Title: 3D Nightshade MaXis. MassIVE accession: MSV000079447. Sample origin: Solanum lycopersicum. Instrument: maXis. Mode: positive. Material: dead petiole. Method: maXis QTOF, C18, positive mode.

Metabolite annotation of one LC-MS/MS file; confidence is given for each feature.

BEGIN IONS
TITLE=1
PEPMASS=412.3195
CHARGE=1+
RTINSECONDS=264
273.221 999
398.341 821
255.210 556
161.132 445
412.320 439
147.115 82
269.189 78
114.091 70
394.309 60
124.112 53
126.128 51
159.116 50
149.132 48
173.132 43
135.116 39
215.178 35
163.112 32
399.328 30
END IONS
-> The ion is C27H42NO2+. Likely class: Steroids and steroid derivatives.
Assigned peaks: m/z 114.091 C6H12NO+; m/z 124.112 C8H14N+; m/z 126.128 C8H16N+; m/z 149.132 C11H17+; m/z 159.116 C12H15+; m/z 173.132 C13H17+; m/z 269.189 C19H25O+; m/z 273.221 C19H29O+; m/z 394.309 C27H40NO+ (H2O lost); m/z 412.320 precursor

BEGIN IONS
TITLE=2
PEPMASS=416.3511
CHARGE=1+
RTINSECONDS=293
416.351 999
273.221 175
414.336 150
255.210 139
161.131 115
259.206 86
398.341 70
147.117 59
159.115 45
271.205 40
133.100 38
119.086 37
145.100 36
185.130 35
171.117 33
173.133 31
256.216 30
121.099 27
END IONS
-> The ion is C27H46NO2+. Likely class: Steroids and steroid derivatives.
Assigned peaks: m/z 119.086 C9H11+; m/z 133.100 C10H13+; m/z 145.100 C11H13+; m/z 159.115 C12H15+; m/z 171.117 C13H15+; m/z 173.133 C13H17+; m/z 259.206 C18H27O+; m/z 271.205 C19H27O+; m/z 273.221 C19H29O+; m/z 398.341 C27H44NO+ (H2O lost); m/z 416.351 precursor

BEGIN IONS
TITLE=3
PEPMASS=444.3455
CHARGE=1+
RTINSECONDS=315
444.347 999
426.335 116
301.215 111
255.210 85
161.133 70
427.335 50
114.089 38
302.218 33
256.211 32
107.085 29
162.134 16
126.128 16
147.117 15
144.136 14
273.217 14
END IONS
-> C28H46NO3+; most likely C28H45NO3 as [M+H]+. No structure assigned. Likely class: Steroids and steroid derivatives.
Assigned peaks: m/z 107.085 C8H11+; m/z 126.128 C8H16N+; m/z 301.215 C20H29O2+; m/z 426.335 C28H44NO2+ (H2O lost); m/z 444.347 precursor
Chance of each structure for C28H45NO3 [M+H]+: CC1CCC2(OC3CC4C5CCC6CC(O)CCC6(C)C5CCC4(C)C3C2C)N(C=O)C1 22%; CC1CCC2(NC1)OC1CC3C4CCC5CC(OC=O)CCC5(C)C4CCC3(C)C1C2C (in silico) 7%; other 71%

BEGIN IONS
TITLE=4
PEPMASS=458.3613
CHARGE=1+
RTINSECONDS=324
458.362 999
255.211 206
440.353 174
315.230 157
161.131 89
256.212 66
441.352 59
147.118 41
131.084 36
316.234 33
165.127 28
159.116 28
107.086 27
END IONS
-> The ion is C29H48NO3+. Likely class: Steroids and steroid derivatives.
Assigned peaks: m/z 107.086 C8H11+; m/z 159.116 C12H15+; m/z 165.127 C11H17O+; m/z 315.230 C21H31O2+; m/z 440.353 C29H46NO2+ (H2O lost); m/z 458.362 precursor

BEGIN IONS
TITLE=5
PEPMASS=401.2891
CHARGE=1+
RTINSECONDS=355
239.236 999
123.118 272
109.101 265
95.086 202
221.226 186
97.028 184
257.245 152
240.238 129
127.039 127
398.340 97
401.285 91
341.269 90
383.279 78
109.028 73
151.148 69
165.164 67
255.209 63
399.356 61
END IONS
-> The ion is C22H41O6+.
Assigned peaks: m/z 95.086 C7H11+; m/z 97.028 C5H5O2+; m/z 109.028 C6H5O2+; m/z 109.101 C8H13+; m/z 123.118 C9H15+; m/z 127.039 C6H7O3+; m/z 151.148 C11H19+; m/z 165.164 C12H21+; m/z 221.226 C16H29+; m/z 239.236 C16H31O+; m/z 257.245 C16H33O2+; m/z 341.269 C20H37O4+ (C2H4O2 lost); m/z 383.279 C22H39O5+ (H2O lost); m/z 401.285 precursor

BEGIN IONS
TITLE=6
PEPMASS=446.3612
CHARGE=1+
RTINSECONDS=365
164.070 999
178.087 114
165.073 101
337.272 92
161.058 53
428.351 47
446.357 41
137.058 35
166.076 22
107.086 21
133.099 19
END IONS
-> Best ion formula, uncertain: C28H48NO3+.
Assigned peaks: m/z 164.070 C9H10NO2+; m/z 178.087 C10H12NO2+; m/z 337.272 C21H37O3+; m/z 428.351 C28H46NO2+ (H2O lost)

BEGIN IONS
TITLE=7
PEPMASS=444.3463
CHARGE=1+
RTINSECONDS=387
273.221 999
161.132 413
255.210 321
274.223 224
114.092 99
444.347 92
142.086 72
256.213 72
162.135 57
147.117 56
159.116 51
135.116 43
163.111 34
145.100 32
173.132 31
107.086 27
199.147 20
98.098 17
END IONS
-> The ion is C28H46NO3+. Likely class: Steroids and steroid derivatives.
Assigned peaks: m/z 114.092 C6H12NO+; m/z 135.116 C10H15+; m/z 142.086 C7H12NO2+; m/z 159.116 C12H15+; m/z 273.221 C19H29O+; m/z 444.347 precursor

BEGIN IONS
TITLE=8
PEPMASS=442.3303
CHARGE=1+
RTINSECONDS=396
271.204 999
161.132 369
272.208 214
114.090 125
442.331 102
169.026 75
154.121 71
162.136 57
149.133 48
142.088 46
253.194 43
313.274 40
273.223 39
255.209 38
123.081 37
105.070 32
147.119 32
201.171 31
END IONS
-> The ion is C28H44NO3+. Likely class: Steroids and steroid derivatives.
Assigned peaks: m/z 149.133 C11H17+; m/z 253.194 C19H25+; m/z 271.204 C19H27O+; m/z 442.331 precursor

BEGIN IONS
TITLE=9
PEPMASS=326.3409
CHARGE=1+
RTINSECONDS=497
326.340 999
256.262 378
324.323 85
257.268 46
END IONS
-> C21H44NO+; most likely C21H43NO as [M+H]+. No structure assigned.
Assigned peaks: m/z 256.262 C16H34NO+ (C5H10 lost); m/z 326.340 precursor
